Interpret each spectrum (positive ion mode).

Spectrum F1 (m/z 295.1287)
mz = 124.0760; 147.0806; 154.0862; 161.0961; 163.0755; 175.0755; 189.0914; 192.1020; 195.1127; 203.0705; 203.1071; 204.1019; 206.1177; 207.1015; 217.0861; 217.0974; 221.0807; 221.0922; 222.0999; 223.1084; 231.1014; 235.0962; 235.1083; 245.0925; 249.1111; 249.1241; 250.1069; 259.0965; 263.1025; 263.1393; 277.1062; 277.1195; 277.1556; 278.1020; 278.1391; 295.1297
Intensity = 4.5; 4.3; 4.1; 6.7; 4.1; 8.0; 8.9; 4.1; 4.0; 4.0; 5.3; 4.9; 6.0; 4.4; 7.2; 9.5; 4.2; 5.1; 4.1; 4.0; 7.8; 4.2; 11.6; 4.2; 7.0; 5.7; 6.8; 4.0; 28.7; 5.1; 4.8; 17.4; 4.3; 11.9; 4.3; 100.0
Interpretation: Likely formula C14H18N2O5 ([M+H]+, ion C14H19N2O5+). Confidence 0.84. It comes off at 3.6 min.
Candidates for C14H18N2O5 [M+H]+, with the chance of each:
Aspartame, COC(=O)C(Cc1ccccc1)NC(=O)C(N)CC(=O)O, p=0.45
NC(=O)CCC(NC(Cc1ccccc1)C(=O)O)C(=O)O, p=0.19
Chicamycin A, COc1cc2c(cc1O)NC(OC)C1CC(O)CN1C2=O, p=0.03
not listed, p=0.33
Assigned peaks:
295.1297 C14H19N2O5+ precursor
278.1020 C14H16NO5+ (loss of NH3)
277.1195 C14H17N2O4+ (loss of H2O)
263.1025 C13H15N2O4+ (loss of CH4O)
249.1241 C13H17N2O3+ (loss of CH2O2)
245.0925 C13H13N2O3+ (loss of CH6O2)
235.1083 C12H15N2O3+ (loss of C2H4O2)
235.0962 C13H15O4+ (loss of CH4N2O)
223.1084 C11H15N2O3+ (loss of C3H4O2)
222.0999 C11H14N2O3+•
221.0922 C11H13N2O3+ (loss of C3H6O2)
221.0807 C12H13O4+ (loss of C2H6N2O)
217.0974 C12H13N2O2+ (loss of C2H6O3)
217.0861 C13H13O3+ (loss of CH6N2O2)
207.1015 C12H15O3+ (loss of C2H4N2O2)
206.1177 C12H16NO2+ (loss of C2H3NO3)
204.1019 C12H14NO2+ (loss of C2H5NO3)
203.1071 C13H15O2+ (loss of CH4N2O3)
203.0705 C12H11O3+ (loss of C2H8N2O2)
195.1127 C10H15N2O2+
192.1020 C11H14NO2+
189.0914 C12H13O2+
175.0755 C11H11O2+
163.0755 C10H11O2+
161.0961 C11H13O+
154.0862 C8H12NO2+
147.0806 C10H11O+
124.0760 C7H10NO+

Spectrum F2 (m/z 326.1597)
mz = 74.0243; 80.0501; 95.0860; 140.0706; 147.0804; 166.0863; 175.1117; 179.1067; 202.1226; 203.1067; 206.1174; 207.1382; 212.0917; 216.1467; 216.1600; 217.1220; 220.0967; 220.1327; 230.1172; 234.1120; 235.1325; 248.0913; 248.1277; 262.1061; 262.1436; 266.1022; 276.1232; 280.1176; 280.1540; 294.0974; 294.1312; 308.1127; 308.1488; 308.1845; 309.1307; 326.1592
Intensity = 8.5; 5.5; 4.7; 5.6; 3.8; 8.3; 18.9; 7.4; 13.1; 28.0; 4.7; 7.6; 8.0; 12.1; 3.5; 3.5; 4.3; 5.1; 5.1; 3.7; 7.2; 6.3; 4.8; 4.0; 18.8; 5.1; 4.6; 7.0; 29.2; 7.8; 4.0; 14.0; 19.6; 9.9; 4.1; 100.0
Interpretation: Likely formula C16H23NO6 ([M+H]+, ion C16H24NO6+). Confidence 0.93. It comes off at 3.6 min.
Candidates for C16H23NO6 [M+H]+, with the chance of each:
COC(=O)CC1C(C(C)=CC=CC(C)C(=O)O)CNC1C(=O)O (in silico), p=0.09
CC(=CC=CC(C)(C)C(=O)O)C1CNC(C(=O)O)C1CC(=O)O, p=0.06
COC(=O)C(C)C=CC=C(C)C1CNC(C(=O)O)C1CC(=O)O (in silico), p=0.03
not listed, p=0.82
Assigned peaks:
326.1592 C16H24NO6+ precursor
280.1540 C15H22NO4+ (loss of CH2O2)
280.1176 C14H18NO5+ (loss of C2H6O)
276.1232 C15H18NO4+ (loss of CH6O2)
266.1022 C13H16NO5+ (loss of C3H8O)
262.1436 C15H20NO3+ (loss of CH2O2 + H2O)
248.1277 C14H18NO3+ (loss of C2H6O3)
248.0913 C13H14NO4+ (loss of C3H10O2)
235.1325 C14H19O3+ (loss of C2H5NO3)
234.1120 C13H16NO3+ (loss of C3H8O3)
230.1172 C14H16NO2+ (loss of C2H8O4)
220.1327 C13H18NO2+
220.0967 C12H14NO3+
217.1220 C14H17O2+
212.0917 C10H14NO4+
207.1382 C13H19O2+
206.1174 C12H16NO2+
203.1067 C13H15O2+
202.1226 C13H16NO+
179.1067 C11H15O2+
175.1117 C12H15O+
166.0863 C9H12NO2+
147.0804 C10H11O+
140.0706 C7H10NO2+
95.0860 C7H11+
80.0501 C5H6N+
74.0243 C2H4NO2+

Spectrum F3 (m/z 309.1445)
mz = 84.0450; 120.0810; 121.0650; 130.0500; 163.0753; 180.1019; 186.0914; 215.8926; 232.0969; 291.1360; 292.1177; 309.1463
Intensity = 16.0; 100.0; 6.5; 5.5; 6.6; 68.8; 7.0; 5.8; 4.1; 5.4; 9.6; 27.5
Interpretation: Likely formula C15H20N2O5 ([M+H]+, ion C15H21N2O5+). Confidence 0.98. It comes off at 3.6 min.
Candidates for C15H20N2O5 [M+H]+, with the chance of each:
COC(=O)C(Cc1ccccc1)NC(=O)CCC(N)C(=O)O (in silico), p=0.23
not listed, p=0.77
Assigned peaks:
309.1463 C15H21N2O5+ precursor
292.1177 C15H18NO5+ (loss of NH3)
232.0969 C13H14NO3+ (loss of C2H7NO2)
186.0914 C12H12NO+
180.1019 C10H14NO2+
163.0753 C10H11O2+
130.0500 C5H8NO3+
121.0650 C8H9O+
120.0810 C8H10N+
84.0450 C4H6NO+

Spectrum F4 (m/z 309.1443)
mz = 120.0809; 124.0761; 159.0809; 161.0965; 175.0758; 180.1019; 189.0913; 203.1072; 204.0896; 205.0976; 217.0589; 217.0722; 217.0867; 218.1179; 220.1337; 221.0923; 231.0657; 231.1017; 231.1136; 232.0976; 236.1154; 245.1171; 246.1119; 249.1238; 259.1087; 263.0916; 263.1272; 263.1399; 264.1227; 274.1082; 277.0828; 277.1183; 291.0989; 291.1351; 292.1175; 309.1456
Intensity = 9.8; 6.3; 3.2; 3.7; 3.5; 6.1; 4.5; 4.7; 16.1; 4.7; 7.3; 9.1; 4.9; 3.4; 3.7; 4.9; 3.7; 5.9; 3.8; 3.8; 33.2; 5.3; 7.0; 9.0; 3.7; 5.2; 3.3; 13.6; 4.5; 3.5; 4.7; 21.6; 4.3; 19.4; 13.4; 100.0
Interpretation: Ion formula C15H21N2O5+; adduct and structure open. Confidence 0.96. It comes off at 3.7 min.
Assigned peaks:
309.1456 C15H21N2O5+ precursor
291.1351 C15H19N2O4+ (loss of H2O)
277.1183 C14H17N2O4+ (loss of CH4O)
274.1082 C15H16NO4+ (loss of H2O + NH3)
264.1227 C14H18NO4+ (loss of CH3NO)
263.1399 C14H19N2O3+ (loss of CH2O2)
263.0916 C14H15O5+ (loss of CH6N2)
259.1087 C14H15N2O3+ (loss of CH6O2)
249.1238 C13H17N2O3+ (loss of C2H4O2)
236.1154 C12H16N2O3+•
232.0976 C13H14NO3+ (loss of C2H7NO2)
231.1136 C13H15N2O2+ (loss of C2H6O3)
231.1017 C14H15O3+ (loss of CH6N2O2)
231.0657 C13H11O4+ (loss of C2H10N2O)
221.0923 C11H13N2O3+ (loss of C4H8O2)
220.1337 C13H18NO2+ (loss of C2H3NO3)
218.1179 C13H16NO2+ (loss of C2H5NO3)
217.0867 C13H13O3+ (loss of C2H8N2O2)
205.0976 C11H13N2O2+
204.0896 C11H12N2O2+•
203.1072 C13H15O2+
189.0913 C12H13O2+
180.1019 C10H14NO2+
175.0758 C11H11O2+
161.0965 C11H13O+
159.0809 C11H11O+
124.0761 C7H10NO+
120.0809 C8H10N+

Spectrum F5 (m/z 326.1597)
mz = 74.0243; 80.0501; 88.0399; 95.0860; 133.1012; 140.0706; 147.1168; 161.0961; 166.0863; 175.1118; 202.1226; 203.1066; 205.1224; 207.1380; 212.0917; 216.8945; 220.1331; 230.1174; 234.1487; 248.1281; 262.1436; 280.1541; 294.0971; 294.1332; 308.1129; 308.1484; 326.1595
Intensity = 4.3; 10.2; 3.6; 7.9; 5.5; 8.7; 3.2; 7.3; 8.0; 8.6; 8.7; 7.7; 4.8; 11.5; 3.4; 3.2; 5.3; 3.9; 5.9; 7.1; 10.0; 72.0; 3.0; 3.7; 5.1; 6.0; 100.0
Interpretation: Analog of 3-Pyrrolidineacetic acid, 2-carboxy-4-[(1Z,3E,5R)-5-carboxy-1-methyl-1,3-hexadien-1-yl]-, (2S,3S,4S)- (CC(=CC=CC(C)C(=O)O)C1CNC(C(=O)O)C1CC(=O)O); mass difference +14.0157, +CH2. Likely C16H23NO6, observed as [M+H]+. Probably one more CH2 (methylated form or homolog); the site is not known. The link is tentative. It comes off at 3.7 min.
Assigned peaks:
326.1595 C16H24NO6+ precursor
280.1541 C15H22NO4+ (loss of CH2O2)
262.1436 C15H20NO3+ (loss of CH2O2 + H2O)
248.1281 C14H18NO3+ (loss of C2H6O3)
234.1487 C14H20NO2+ (loss of C2H4O4)
230.1174 C14H16NO2+ (loss of C2H8O4)
220.1331 C13H18NO2+
212.0917 C10H14NO4+
207.1380 C13H19O2+
205.1224 C13H17O2+
203.1066 C13H15O2+
202.1226 C13H16NO+
175.1118 C12H15O+
166.0863 C9H12NO2+
161.0961 C11H13O+
147.1168 C11H15+
140.0706 C7H10NO2+
133.1012 C10H13+
95.0860 C7H11+
88.0399 C3H6NO2+
80.0501 C5H6N+

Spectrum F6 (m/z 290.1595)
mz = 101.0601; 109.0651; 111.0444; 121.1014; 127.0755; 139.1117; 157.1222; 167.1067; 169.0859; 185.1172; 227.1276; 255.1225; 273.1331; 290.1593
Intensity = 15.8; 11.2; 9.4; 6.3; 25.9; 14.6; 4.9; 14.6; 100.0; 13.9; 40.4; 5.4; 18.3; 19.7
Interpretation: Ion formula C13H24NO6+; adduct and structure open. Confidence 0.99. It comes off at 3.7 min.
Assigned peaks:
290.1593 C13H24NO6+ precursor
273.1331 C13H21O6+ (loss of NH3)
255.1225 C13H19O5+ (loss of H2O + NH3)
227.1276 C12H19O4+ (loss of CH5NO2)
185.1172 C10H17O3+
169.0859 C9H13O3+
167.1067 C10H15O2+
157.1222 C9H17O2+
139.1117 C9H15O+
127.0755 C7H11O2+
121.1014 C9H13+
111.0444 C6H7O2+
109.0651 C7H9O+
101.0601 C5H9O2+

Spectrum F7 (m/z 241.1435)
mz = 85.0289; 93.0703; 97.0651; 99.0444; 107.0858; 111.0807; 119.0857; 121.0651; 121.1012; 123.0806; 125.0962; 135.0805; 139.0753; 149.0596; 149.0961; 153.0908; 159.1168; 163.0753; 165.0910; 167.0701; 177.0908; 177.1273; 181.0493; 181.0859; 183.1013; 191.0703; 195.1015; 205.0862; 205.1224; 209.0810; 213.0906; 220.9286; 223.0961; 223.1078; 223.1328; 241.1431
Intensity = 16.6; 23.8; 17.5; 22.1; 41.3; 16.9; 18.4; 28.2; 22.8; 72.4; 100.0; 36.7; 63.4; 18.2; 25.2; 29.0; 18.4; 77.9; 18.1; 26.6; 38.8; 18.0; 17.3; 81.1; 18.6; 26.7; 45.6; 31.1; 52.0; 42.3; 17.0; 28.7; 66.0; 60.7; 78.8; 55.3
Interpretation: Likely formula C13H20O4 ([M+H]+, ion C13H21O4+). Confidence 0.94. It comes off at 3.8 min.
Assigned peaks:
241.1431 C13H21O4+ precursor
223.1328 C13H19O3+ (loss of H2O)
205.1224 C13H17O2+ (loss of 2 H2O)
195.1015 C11H15O3+ (loss of C2H6O)
183.1013 C10H15O3+ (loss of C3H6O)
181.0859 C10H13O3+ (loss of C3H8O)
177.1273 C12H17O+ (loss of CH2O2 + H2O)
177.0908 C11H13O2+ (loss of C2H8O2)
167.0701 C9H11O3+ (loss of C4H10O)
165.0910 C10H13O2+ (loss of C3H8O2)
163.0753 C10H11O2+ (loss of C3H10O2)
159.1168 C12H15+ (loss of CH6O4)
153.0908 C9H13O2+ (loss of C4H8O2)
149.0961 C10H13O+ (loss of C3H8O3)
139.0753 C8H11O2+
135.0805 C9H11O+
125.0962 C8H13O+
123.0806 C8H11O+
121.1012 C9H13+
121.0651 C8H9O+
119.0857 C9H11+
111.0807 C7H11O+
107.0858 C8H11+
99.0444 C5H7O2+
97.0651 C6H9O+
93.0703 C7H9+
85.0289 C4H5O2+

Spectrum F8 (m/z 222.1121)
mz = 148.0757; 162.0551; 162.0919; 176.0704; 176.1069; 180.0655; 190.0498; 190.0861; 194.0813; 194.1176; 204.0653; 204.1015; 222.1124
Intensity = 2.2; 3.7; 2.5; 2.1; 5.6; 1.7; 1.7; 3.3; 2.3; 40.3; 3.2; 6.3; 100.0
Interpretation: Likely formula C12H15NO3 ([M+H]+, ion C12H16NO3+). Confidence 0.74. It comes off at 3.8 min.
Assigned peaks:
222.1124 C12H16NO3+ precursor
204.1015 C12H14NO2+ (loss of H2O)
194.1176 C11H16NO2+ (loss of CO)
194.0813 C10H12NO3+ (loss of C2H4)
190.0861 C11H12NO2+ (loss of CH4O)
180.0655 C9H10NO3+ (loss of C3H6)
176.1069 C11H14NO+ (loss of CH2O2)
176.0704 C10H10NO2+ (loss of C2H6O)
162.0919 C10H12NO+ (loss of C2H4O2)
162.0551 C9H8NO2+ (loss of C3H8O)
148.0757 C9H10NO+ (loss of C3H6O2)

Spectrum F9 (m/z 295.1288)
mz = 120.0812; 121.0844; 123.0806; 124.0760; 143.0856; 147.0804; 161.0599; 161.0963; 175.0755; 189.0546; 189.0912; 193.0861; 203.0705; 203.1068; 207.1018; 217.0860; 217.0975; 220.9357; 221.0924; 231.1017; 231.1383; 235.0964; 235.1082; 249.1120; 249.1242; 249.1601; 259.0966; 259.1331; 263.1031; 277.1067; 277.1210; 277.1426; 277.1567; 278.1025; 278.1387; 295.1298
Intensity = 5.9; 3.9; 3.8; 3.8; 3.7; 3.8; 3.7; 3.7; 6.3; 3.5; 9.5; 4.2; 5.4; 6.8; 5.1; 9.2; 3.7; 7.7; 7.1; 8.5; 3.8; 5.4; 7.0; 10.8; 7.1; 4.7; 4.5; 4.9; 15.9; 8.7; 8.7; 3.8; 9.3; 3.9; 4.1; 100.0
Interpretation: Likely formula C14H18N2O5 ([M+H]+, ion C14H19N2O5+). Confidence 0.85. It comes off at 3.9 min.
Candidates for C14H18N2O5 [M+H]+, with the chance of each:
NC(=O)CCC(NC(Cc1ccccc1)C(=O)O)C(=O)O, p=0.30
Aspartame, COC(=O)C(Cc1ccccc1)NC(=O)C(N)CC(=O)O, p=0.20
Glutamylphenylalanine, NC(CCC(=O)NC(Cc1ccccc1)C(=O)O)C(=O)O, p=0.06
not listed, p=0.44
Assigned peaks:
295.1298 C14H19N2O5+ precursor
278.1025 C14H16NO5+ (loss of NH3)
263.1031 C13H15N2O4+ (loss of CH4O)
249.1242 C13H17N2O3+ (loss of CH2O2)
235.1082 C12H15N2O3+ (loss of C2H4O2)
235.0964 C13H15O4+ (loss of CH4N2O)
221.0924 C11H13N2O3+ (loss of C3H6O2)
217.0975 C12H13N2O2+ (loss of C2H6O3)
217.0860 C13H13O3+ (loss of CH6N2O2)
207.1018 C12H15O3+ (loss of C2H4N2O2)
203.1068 C13H15O2+ (loss of CH4N2O3)
203.0705 C12H11O3+ (loss of C2H8N2O2)
193.0861 C11H13O3+
189.0912 C12H13O2+
189.0546 C11H9O3+
175.0755 C11H11O2+
161.0963 C11H13O+
161.0599 C10H9O2+
147.0804 C10H11O+
143.0856 C11H11+
124.0760 C7H10NO+
123.0806 C8H11O+
120.0812 C8H10N+

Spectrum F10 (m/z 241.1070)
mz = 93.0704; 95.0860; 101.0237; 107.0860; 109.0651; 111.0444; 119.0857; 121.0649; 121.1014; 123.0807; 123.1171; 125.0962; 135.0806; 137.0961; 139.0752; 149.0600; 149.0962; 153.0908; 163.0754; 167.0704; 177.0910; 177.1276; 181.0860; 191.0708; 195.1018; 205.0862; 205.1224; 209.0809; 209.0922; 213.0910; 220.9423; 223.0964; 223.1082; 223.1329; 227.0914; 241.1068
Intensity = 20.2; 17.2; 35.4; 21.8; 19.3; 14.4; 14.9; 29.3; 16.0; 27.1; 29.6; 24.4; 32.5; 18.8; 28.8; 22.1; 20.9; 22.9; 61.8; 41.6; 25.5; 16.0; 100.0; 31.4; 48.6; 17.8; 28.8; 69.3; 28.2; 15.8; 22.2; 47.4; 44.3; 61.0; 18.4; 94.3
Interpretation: Likely formula C12H16O5 ([M+H]+, ion C12H17O5+). Confidence 0.85. It comes off at 3.9 min.
Assigned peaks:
241.1068 C12H17O5+ precursor
227.0914 C11H15O5+ (loss of CH2)
223.0964 C12H15O4+ (loss of H2O)
209.0809 C11H13O4+ (loss of CH4O)
205.0862 C12H13O3+ (loss of 2 H2O)
195.1018 C11H15O3+ (loss of CH2O2)
191.0708 C11H11O3+ (loss of CH6O2)
181.0860 C10H13O3+ (loss of C2H4O2)
177.0910 C11H13O2+ (loss of CH2O2 + H2O)
167.0704 C9H11O3+ (loss of C3H6O2)
163.0754 C10H11O2+ (loss of C2H6O3)
153.0908 C9H13O2+ (loss of C3H4O3)
149.0962 C10H13O+ (loss of C2H4O4)
149.0600 C9H9O2+ (loss of C3H8O3)
139.0752 C8H11O2+
137.0961 C9H13O+
135.0806 C9H11O+
125.0962 C8H13O+
123.1171 C9H15+
123.0807 C8H11O+
121.1014 C9H13+
121.0649 C8H9O+
119.0857 C9H11+
111.0444 C6H7O2+
109.0651 C7H9O+
107.0860 C8H11+
101.0237 C4H5O3+
95.0860 C7H11+
93.0704 C7H9+

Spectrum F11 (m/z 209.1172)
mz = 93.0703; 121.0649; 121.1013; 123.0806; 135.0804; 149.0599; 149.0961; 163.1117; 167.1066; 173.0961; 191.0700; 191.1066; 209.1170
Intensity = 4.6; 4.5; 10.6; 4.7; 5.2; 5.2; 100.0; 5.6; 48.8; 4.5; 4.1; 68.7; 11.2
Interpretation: Ion formula C12H17O3+; adduct and structure open. Confidence 1.00. It comes off at 3.9 min.
Assigned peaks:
209.1170 C12H17O3+ precursor
191.1066 C12H15O2+ (loss of H2O)
173.0961 C12H13O+ (loss of 2 H2O)
167.1066 C10H15O2+ (loss of C2H2O)
163.1117 C11H15O+ (loss of CH2O2)
149.0961 C10H13O+ (loss of C2H4O2)
149.0599 C9H9O2+ (loss of C3H8O)
135.0804 C9H11O+ (loss of C3H6O2)
123.0806 C8H11O+ (loss of C4H6O2)
121.1013 C9H13+ (loss of C3H4O3)
121.0649 C8H9O+ (loss of C4H8O2)
93.0703 C7H9+

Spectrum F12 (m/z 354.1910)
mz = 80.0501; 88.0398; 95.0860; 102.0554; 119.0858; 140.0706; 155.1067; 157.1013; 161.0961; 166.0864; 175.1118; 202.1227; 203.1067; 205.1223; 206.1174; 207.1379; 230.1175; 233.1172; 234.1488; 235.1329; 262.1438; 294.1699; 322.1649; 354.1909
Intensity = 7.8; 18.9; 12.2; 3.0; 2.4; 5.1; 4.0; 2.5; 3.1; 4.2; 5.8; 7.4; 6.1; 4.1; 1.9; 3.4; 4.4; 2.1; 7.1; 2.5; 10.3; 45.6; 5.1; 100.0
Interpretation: Likely formula C18H27NO6 ([M+H]+, ion C18H28NO6+). Confidence 0.97. It comes off at 4.1 min.
Candidates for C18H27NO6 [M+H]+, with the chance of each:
COC(=O)CC1C(C(C)=CC=CC(C)C(=O)OC)CNC1C(=O)OC (in silico), p=0.14
not listed, p=0.86
Assigned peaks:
354.1909 C18H28NO6+ precursor
322.1649 C17H24NO5+ (loss of CH4O)
294.1699 C16H24NO4+ (loss of C2H4O2)
262.1438 C15H20NO3+ (loss of C3H8O3)
235.1329 C14H19O3+
234.1488 C14H20NO2+
233.1172 C14H17O3+
207.1379 C13H19O2+
206.1174 C12H16NO2+
205.1223 C13H17O2+
203.1067 C13H15O2+
202.1227 C13H16NO+
175.1118 C12H15O+
166.0864 C9H12NO2+
161.0961 C11H13O+
157.1013 C12H13+
155.1067 C9H15O2+
140.0706 C7H10NO2+
119.0858 C9H11+
102.0554 C4H8NO2+
95.0860 C7H11+
88.0398 C3H6NO2+
80.0501 C5H6N+

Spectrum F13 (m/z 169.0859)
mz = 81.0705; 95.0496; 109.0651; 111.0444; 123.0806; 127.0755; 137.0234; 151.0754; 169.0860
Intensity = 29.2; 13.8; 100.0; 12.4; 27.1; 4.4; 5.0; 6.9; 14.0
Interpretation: Level 3: related to the [M+H-H2O]+ ion of Vanylglycol, COc1cc(C(O)CO)ccc1O, with +H2 (+2.0157 Da). That gives C9H13O3+. The scaffold is a hypothesis. It comes off at 4.1 min.
Assigned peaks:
169.0860 C9H13O3+ precursor
151.0754 C9H11O2+ (loss of H2O)
127.0755 C7H11O2+ (loss of C2H2O)
123.0806 C8H11O+ (loss of CH2O2)
111.0444 C6H7O2+ (loss of C3H6O)
109.0651 C7H9O+ (loss of C2H4O2)
95.0496 C6H7O+ (loss of C3H6O2)
81.0705 C6H9+ (loss of C3H4O3)

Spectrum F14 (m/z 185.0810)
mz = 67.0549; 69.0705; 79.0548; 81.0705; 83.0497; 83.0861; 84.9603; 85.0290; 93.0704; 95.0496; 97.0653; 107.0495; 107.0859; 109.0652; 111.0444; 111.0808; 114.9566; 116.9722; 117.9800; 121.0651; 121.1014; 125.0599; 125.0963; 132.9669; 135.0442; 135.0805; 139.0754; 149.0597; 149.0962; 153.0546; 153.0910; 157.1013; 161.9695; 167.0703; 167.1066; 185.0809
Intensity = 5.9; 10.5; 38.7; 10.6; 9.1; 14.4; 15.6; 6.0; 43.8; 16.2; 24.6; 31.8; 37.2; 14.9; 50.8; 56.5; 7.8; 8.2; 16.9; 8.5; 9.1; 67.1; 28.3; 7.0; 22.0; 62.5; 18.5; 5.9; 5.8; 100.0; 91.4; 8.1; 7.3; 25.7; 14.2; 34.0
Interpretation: Ion formula C9H13O4+; adduct and structure open. Confidence 0.98. It comes off at 4.1 min.
Assigned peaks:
185.0809 C9H13O4+ precursor
167.0703 C9H11O3+ (loss of H2O)
153.0546 C8H9O3+ (loss of CH4O)
149.0597 C9H9O2+ (loss of 2 H2O)
139.0754 C8H11O2+ (loss of CH2O2)
135.0442 C8H7O2+ (loss of CH6O2)
125.0599 C7H9O2+ (loss of C2H4O2)
121.0651 C8H9O+ (loss of CH2O2 + H2O)
111.0808 C7H11O+ (loss of C2H2O3)
111.0444 C6H7O2+ (loss of C3H6O2)
109.0652 C7H9O+ (loss of C2H4O3)
107.0859 C8H11+ (loss of CH2O4)
107.0495 C7H7O+ (loss of C2H6O3)
97.0653 C6H9O+ (loss of C3H4O3)
95.0496 C6H7O+ (loss of C3H6O3)
93.0704 C7H9+ (loss of C2H4O4)
85.0290 C4H5O2+
83.0861 C6H11+
83.0497 C5H7O+
81.0705 C6H9+
79.0548 C6H7+
69.0705 C5H9+
67.0549 C5H7+

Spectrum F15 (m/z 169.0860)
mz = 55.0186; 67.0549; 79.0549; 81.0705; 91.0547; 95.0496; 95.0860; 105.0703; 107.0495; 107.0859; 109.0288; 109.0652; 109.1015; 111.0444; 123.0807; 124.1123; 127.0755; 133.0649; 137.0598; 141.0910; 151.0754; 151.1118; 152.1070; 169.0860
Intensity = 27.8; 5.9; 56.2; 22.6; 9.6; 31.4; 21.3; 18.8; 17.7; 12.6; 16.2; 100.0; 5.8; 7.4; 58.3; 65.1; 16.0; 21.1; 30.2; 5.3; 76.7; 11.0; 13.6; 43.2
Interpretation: Ion formula C9H13O3+; adduct and structure open. Confidence 1.00. It comes off at 4.2 min.
Candidates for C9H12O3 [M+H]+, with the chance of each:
3-methyl-2-(3-oxobutyl)-2H-furan-5-one, CC(=O)CCC1OC(=O)C=C1C, p=0.09
Epoxyoxophorone, CC1(C)CC(=O)C2OC2(C)C1=O, p=0.04
2-(3-oxobutyl)cyclopentane-1,3-dione, CC(=O)CCC1C(=O)CCC1=O, p=0.03
CC(=O)CCC1=C(C)COC1=O (in silico), p=0.03
not listed, p=0.81
Assigned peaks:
169.0860 C9H13O3+ precursor
151.0754 C9H11O2+ (loss of H2O)
141.0910 C8H13O2+ (loss of CO)
137.0598 C8H9O2+ (loss of CH4O)
133.0649 C9H9O+ (loss of 2 H2O)
127.0755 C7H11O2+ (loss of C2H2O)
123.0807 C8H11O+ (loss of CH2O2)
111.0444 C6H7O2+ (loss of C3H6O)
109.0652 C7H9O+ (loss of C2H4O2)
109.0288 C6H5O2+ (loss of C3H8O)
107.0859 C8H11+ (loss of CH2O3)
107.0495 C7H7O+ (loss of C2H6O2)
105.0703 C8H9+ (loss of CH2O2 + H2O)
95.0860 C7H11+ (loss of C2H2O3)
95.0496 C6H7O+ (loss of C3H6O2)
91.0547 C7H7+ (loss of C2H6O3)
81.0705 C6H9+ (loss of C3H4O3)
79.0549 C6H7+ (loss of C3H6O3)
67.0549 C5H7+
55.0186 C3H3O+

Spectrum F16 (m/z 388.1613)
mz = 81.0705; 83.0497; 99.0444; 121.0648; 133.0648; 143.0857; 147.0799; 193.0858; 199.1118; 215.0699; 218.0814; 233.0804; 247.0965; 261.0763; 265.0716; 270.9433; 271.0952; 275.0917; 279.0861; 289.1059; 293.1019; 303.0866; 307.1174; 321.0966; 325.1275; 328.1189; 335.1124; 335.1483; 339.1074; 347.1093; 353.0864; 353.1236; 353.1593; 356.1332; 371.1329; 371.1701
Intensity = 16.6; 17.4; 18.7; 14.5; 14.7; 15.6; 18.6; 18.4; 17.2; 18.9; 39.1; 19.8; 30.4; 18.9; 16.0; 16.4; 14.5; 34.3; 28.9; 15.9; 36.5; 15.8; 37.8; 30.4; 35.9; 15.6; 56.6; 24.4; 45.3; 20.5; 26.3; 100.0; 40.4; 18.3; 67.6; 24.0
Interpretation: Likely formula C17H22O9 ([M+NH4]+, ion C17H26NO9+). Confidence 0.91. It comes off at 4.2 min.
Assigned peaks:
353.1236 C17H21O8+ (loss of H2O + NH3)
339.1074 C16H19O8+ (loss of CH7NO)
335.1124 C17H19O7+ (loss of 2 H2O + NH3)
321.0966 C16H17O7+ (loss of CH9NO2)
307.1174 C16H19O6+ (loss of CH7NO3)
303.0866 C16H15O6+ (loss of CH11NO3)
293.1019 C15H17O6+ (loss of C2H9NO3)
279.0861 C14H15O6+
275.0917 C15H15O5+
261.0763 C14H13O5+
247.0965 C14H15O4+
199.1118 C14H15O+
193.0858 C11H13O3+
147.0799 C10H11O+
143.0857 C11H11+
133.0648 C9H9O+
121.0648 C8H9O+
99.0444 C5H7O2+
83.0497 C5H7O+
81.0705 C6H9+

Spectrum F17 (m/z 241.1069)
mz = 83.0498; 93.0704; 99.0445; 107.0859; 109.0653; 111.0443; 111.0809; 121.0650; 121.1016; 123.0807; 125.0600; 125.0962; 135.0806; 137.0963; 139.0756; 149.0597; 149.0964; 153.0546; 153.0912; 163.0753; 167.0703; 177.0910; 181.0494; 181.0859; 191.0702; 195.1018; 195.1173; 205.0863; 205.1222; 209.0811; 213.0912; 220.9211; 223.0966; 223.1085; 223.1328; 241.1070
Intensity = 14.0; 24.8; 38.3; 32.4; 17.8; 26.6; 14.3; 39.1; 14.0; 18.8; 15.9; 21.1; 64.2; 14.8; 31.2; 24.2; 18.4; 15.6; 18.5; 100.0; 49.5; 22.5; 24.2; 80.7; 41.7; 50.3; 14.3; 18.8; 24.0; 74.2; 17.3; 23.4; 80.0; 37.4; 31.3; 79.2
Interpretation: Likely formula C12H16O5 ([M+H]+, ion C12H17O5+). Confidence 0.87. It comes off at 4.2 min.
Assigned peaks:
241.1070 C12H17O5+ precursor
223.0966 C12H15O4+ (loss of H2O)
209.0811 C11H13O4+ (loss of CH4O)
205.0863 C12H13O3+ (loss of 2 H2O)
195.1018 C11H15O3+ (loss of CH2O2)
191.0702 C11H11O3+ (loss of CH6O2)
181.0859 C10H13O3+ (loss of C2H4O2)
181.0494 C9H9O4+ (loss of C3H8O)
177.0910 C11H13O2+ (loss of CH2O2 + H2O)
167.0703 C9H11O3+ (loss of C3H6O2)
163.0753 C10H11O2+ (loss of C2H6O3)
153.0912 C9H13O2+ (loss of C3H4O3)
153.0546 C8H9O3+ (loss of C4H8O2)
149.0964 C10H13O+ (loss of C2H4O4)
149.0597 C9H9O2+ (loss of C3H8O3)
139.0756 C8H11O2+
137.0963 C9H13O+
135.0806 C9H11O+
125.0962 C8H13O+
125.0600 C7H9O2+
123.0807 C8H11O+
121.1016 C9H13+
121.0650 C8H9O+
111.0809 C7H11O+
111.0443 C6H7O2+
109.0653 C7H9O+
107.0859 C8H11+
99.0445 C5H7O2+
93.0704 C7H9+
83.0498 C5H7O+

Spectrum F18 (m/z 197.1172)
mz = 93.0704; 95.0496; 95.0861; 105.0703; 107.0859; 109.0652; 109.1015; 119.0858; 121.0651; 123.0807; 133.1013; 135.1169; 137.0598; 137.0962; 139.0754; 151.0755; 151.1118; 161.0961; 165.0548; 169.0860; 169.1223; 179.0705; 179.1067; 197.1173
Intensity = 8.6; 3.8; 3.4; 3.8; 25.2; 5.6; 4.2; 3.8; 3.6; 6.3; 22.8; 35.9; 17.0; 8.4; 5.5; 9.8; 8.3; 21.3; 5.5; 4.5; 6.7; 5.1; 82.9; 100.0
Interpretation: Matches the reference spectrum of Loliolide. Formula C11H16O3, ion [M+H]+, structure CC1(C)CC(O)CC2(C)OC(=O)C=C12. It comes off at 4.3 min.
Assigned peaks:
197.1173 C11H17O3+ precursor
179.1067 C11H15O2+ (loss of H2O)
169.1223 C10H17O2+ (loss of CO)
161.0961 C11H13O+ (loss of 2 H2O)
151.1118 C10H15O+ (loss of CH2O2)
151.0755 C9H11O2+ (loss of C2H6O)
137.0962 C9H13O+ (loss of C2H4O2)
137.0598 C8H9O2+ (loss of C3H8O)
135.1169 C10H15+ (loss of CH2O3)
133.1013 C10H13+ (loss of CH2O2 + H2O)
123.0807 C8H11O+ (loss of C3H6O2)
121.0651 C8H9O+ (loss of C3H8O2)
119.0858 C9H11+ (loss of C2H6O3)
109.1015 C8H13+ (loss of C3H4O3)
109.0652 C7H9O+ (loss of C4H8O2)
107.0859 C8H11+ (loss of C3H6O3)
105.0703 C8H9+ (loss of C3H8O3)
95.0861 C7H11+
95.0496 C6H7O+
93.0704 C7H9+

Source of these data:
Source given for the study: environmental samples
Material: algae extract 15% in marine DOM
Method: laboratory 8
Extract: PPL solid-phase extraction
Study: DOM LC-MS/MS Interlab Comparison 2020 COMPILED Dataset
